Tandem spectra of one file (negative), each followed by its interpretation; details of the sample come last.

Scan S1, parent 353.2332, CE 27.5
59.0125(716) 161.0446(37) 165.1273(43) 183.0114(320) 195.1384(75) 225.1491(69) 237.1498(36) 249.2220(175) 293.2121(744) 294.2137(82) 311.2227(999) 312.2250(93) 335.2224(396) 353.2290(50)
Ion formula C20H33O5-; adduct and structure open. Estimated probability 1.00.

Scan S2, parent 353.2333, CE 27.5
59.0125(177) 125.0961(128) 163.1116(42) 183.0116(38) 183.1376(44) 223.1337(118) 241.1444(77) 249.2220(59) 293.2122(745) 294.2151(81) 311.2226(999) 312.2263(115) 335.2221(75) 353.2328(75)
Ion formula C20H33O5-; adduct and structure open. Estimated probability 1.00.

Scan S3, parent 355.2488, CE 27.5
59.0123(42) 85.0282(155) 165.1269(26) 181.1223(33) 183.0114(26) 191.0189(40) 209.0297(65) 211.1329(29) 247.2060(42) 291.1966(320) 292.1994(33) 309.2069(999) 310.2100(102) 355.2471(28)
Main product ions: 309.2069 C18H29O4-, 291.1966 C18H27O3-. C20H35O5-; most likely C20H36O5 as [M-H]-. No structure assigned. Likely class: Fatty Acyls. Estimated probability 0.99.

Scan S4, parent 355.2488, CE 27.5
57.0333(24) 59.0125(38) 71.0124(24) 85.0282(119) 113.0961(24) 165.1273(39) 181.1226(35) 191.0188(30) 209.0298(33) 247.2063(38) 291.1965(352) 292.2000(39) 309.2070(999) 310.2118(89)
C20H35O5-; most likely C20H36O5 as [M-H]-. No structure assigned. Estimated probability 0.99.

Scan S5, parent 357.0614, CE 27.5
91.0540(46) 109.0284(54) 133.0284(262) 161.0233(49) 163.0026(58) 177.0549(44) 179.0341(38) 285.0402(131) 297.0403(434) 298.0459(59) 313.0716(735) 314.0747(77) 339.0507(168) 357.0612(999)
Fragments: 339.0507 C18H11O7-, 313.0716 C17H13O6-, 297.0403 C16H9O6-, 285.0402 C15H9O6-. Ion formula C18H13O8-; adduct and structure open. Estimated probability 0.99.

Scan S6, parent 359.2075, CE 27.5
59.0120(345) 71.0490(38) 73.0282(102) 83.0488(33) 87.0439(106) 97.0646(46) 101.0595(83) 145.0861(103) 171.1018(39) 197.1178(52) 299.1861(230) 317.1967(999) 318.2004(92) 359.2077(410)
Ion formula C18H31O7-; adduct and structure open. Estimated probability 0.98.

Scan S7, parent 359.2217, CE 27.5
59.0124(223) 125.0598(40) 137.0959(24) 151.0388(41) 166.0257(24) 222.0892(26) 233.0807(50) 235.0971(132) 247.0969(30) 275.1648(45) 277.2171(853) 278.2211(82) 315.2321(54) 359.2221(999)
Ion formula C22H31O4-; adduct and structure open. Estimated probability 0.99.

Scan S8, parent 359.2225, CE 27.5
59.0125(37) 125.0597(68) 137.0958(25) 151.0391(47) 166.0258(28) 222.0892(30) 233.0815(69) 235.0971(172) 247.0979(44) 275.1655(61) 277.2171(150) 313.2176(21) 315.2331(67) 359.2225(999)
Ion formula C22H31O4-; adduct and structure open. Estimated probability 0.99.

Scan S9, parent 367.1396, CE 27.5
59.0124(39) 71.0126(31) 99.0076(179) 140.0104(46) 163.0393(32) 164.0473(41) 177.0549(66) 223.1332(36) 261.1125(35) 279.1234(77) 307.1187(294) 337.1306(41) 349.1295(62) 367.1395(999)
Fragment formulas: 349.1295 C18H21O7-, 307.1187 C16H19O6-, 279.1234 C15H19O5-. Ion formula C18H23O8-; adduct and structure open. Estimated probability 0.98.

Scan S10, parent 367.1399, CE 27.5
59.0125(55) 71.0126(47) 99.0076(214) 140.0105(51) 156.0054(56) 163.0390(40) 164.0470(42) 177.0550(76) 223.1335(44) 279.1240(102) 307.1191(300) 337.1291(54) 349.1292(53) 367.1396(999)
Main product ions: 307.1191 C16H19O6-, 279.1240 C15H19O5-. Ion formula C18H23O8-; adduct and structure open. Estimated probability 0.98.

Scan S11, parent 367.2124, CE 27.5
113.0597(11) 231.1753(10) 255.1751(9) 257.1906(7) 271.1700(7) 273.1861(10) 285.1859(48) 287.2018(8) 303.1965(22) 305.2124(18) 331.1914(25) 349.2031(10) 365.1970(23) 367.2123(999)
C20H31O6-; most likely C20H32O6 as [M-H]-. No structure assigned. Estimated probability 0.94.
Chance of each structure for C20H32O6 [M-H]-: CC1(C(=O)O)CCCC2(C)C1CC(O)C13CC(CCC21O)C(O)(CO)C3 (in silico): 0.06; CC(C)C12CCC3(O1)C1(C)CCCC(C)(C(=O)O)C1CC(O)C3(O)C2O: 0.05; CC1C2CCC3C(C(=O)O)CC2(CC(O)C2(O)C1CC(O)C2(C)C)C3O: 0.04; not listed: 0.85

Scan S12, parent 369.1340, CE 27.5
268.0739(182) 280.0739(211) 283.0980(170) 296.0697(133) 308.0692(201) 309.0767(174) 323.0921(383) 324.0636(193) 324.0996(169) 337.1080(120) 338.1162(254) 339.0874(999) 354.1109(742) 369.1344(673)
C21H21O6-; most likely C21H22O6 as [M-H]-. No structure assigned. Estimated probability 0.99.

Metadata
Organism listed for the study: Passiflora edulis
Acquired on: Q Exactive
Title: Reference metabolome of Passiflora edulis, several tissues, redundant spectra removed
